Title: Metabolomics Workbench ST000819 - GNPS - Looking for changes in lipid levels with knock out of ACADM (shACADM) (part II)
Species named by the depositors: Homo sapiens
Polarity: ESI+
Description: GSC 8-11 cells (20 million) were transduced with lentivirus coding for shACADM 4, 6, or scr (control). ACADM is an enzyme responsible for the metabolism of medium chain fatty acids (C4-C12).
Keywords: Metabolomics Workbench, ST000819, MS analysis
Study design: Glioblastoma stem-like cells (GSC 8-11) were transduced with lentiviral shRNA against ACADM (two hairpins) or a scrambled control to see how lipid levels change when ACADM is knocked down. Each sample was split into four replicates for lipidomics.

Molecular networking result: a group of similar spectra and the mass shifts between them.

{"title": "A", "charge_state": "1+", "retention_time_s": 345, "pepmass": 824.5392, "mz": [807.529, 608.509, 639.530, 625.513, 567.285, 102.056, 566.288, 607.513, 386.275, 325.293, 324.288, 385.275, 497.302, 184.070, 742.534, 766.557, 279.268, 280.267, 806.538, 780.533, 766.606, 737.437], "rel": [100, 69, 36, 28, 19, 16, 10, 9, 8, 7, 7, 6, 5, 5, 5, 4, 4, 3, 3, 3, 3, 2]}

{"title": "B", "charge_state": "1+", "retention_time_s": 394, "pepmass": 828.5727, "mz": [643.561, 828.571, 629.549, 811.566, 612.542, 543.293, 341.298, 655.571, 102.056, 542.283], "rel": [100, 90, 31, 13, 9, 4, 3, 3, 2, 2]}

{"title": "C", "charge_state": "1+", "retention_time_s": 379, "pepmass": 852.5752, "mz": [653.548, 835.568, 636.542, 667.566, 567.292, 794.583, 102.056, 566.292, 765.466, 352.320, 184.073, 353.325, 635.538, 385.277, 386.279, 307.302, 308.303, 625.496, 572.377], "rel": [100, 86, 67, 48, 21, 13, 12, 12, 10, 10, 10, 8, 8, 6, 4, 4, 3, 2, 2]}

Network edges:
A to C: +28.036, +C2H4
B to C: +24.003, +C2

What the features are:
A: Lipid: PS 39:5 (C45H78NO10P, [M+H]+).
C: Lipid: PS 41:5 (C47H82NO10P, [M+H]+).
B: [M+H]+ of PS 39:3, C45H82NO10P (rule-based lipid annotation). Only the total of carbons and double bonds is known.
